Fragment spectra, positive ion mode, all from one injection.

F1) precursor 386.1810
m/z:100.112 I:18, m/z:111.044 I:14 annotation:C6H7O2+, m/z:114.091 I:18, m/z:128.071 I:12,
m/z:182.154 I:27 annotation:C11H20NO+, m/z:203.106 I:13 annotation:C13H15O2+, m/z:210.149 I:100 annotation:C12H20NO2+, m/z:231.102 I:13,
m/z:242.175 I:14 annotation:C13H24NO3+, m/z:245.117 I:17 annotation:C15H17O3+, m/z:259.097 I:13 annotation:C15H15O4+, m/z:259.201 I:13,
m/z:273.113 I:21 annotation:C16H17O4+, m/z:287.128 I:20 annotation:C17H19O4+ loss of CH9NO4, m/z:291.123 I:18 annotation:C16H19O5+ loss of C2H9NO3, m/z:305.102 I:13 annotation:C16H17O6+ loss of C2H11NO2,
m/z:305.138 I:31 annotation:C17H21O5+ loss of CH7NO3, m/z:309.134 I:13, m/z:319.118 I:15 annotation:C17H19O6+ loss of CH9NO2, m/z:323.112 I:17 annotation:C16H19O7+ loss of C2H9NO,
m/z:323.149 I:18 annotation:C17H23O6+ loss of CH5NO2, m/z:333.133 I:36 annotation:C18H21O6+ loss of 2 H2O + NH3, m/z:337.128 I:13 annotation:C17H21O7+ loss of CH7NO, m/z:337.212 I:18,
m/z:351.106 I:18, m/z:351.144 I:52 annotation:C18H23O7+ loss of H2O + NH3, m/z:369.155 I:29 annotation:C18H25O8+ loss of NH3, m/z:369.237 I:26
Best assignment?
Composition C18H28NO8+; not identified further. (p = 1.00). It comes off at 286 s.

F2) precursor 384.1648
m/z:189.091 I:22 annotation:C12H13O2+, m/z:201.091 I:27 annotation:C13H13O2+, m/z:215.107 I:24 annotation:C14H15O2+, m/z:229.086 I:25,
m/z:243.102 I:27 annotation:C15H15O3+, m/z:245.118 I:21 annotation:C15H17O3+, m/z:247.096 I:20 annotation:C14H15O4+, m/z:257.116 I:21 annotation:C16H17O3+,
m/z:261.112 I:28 annotation:C15H17O4+, m/z:275.128 I:29 annotation:C16H19O4+, m/z:285.113 I:26 annotation:C17H17O4+ loss of CH9NO4, m/z:289.107 I:35 annotation:C16H17O5+ loss of C2H9NO3,
m/z:303.123 I:56 annotation:C17H19O5+ loss of CH7NO3, m/z:303.159 I:32, m/z:306.136 I:22, m/z:307.119 I:26,
m/z:321.134 I:53 annotation:C17H21O6+ loss of CH5NO2, m/z:331.118 I:44 annotation:C18H19O6+ loss of 2 H2O + NH3, m/z:331.154 I:39, m/z:334.130 I:33,
m/z:335.115 I:25, m/z:349.128 I:100 annotation:C18H21O7+ loss of H2O + NH3, m/z:349.166 I:48, m/z:352.140 I:42 annotation:C17H22NO7+ loss of CH4O,
m/z:366.157 I:37, m/z:367.139 I:70 annotation:C18H23O8+ loss of NH3, m/z:367.176 I:22, m/z:384.165 I:48 annotation:precursor
What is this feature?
Composition C18H26NO8+; not identified further. (p = 1.00). It comes off at 287 s.

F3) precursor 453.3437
m/z:100.112 I:25 annotation:C6H14N+, m/z:111.044 I:3 annotation:C6H7O2+, m/z:127.086 I:2 annotation:C6H11N2O+, m/z:128.070 I:3 annotation:C6H10NO2+,
m/z:139.086 I:3 annotation:C7H11N2O+, m/z:182.154 I:9 annotation:C11H20NO+, m/z:209.165 I:26 annotation:C12H21N2O+, m/z:210.149 I:24 annotation:C12H20NO2+,
m/z:211.112 I:2 annotation:C15H15O+, m/z:226.192 I:9 annotation:C12H24N3O+, m/z:227.175 I:2 annotation:C12H23N2O2+, m/z:228.160 I:2 annotation:C12H22NO3+,
m/z:269.118 I:2, m/z:283.132 I:2, m/z:297.113 I:2, m/z:311.128 I:2,
m/z:325.144 I:2, m/z:326.280 I:5 annotation:C18H36N3O2+, m/z:329.140 I:2, m/z:336.228 I:10 annotation:C18H30N3O3+,
m/z:357.134 I:2, m/z:375.148 I:2, m/z:403.149 I:4, m/z:417.156 I:2,
m/z:421.158 I:2, m/z:435.173 I:3, m/z:435.333 I:33 annotation:C24H43N4O3+ loss of H2O, m/z:453.344 I:100 annotation:precursor
Identity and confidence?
Composition C24H45N4O4+; not identified further. Class: Lactams. (p = 1.00). It comes off at 289 s.

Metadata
Source given for the study: environmental samples
Mass spectrometer: Q Exactive
Sample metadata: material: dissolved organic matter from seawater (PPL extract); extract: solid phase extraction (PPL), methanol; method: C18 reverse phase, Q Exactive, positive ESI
Project: Lab ETNP 2017 and 2018
MassIVE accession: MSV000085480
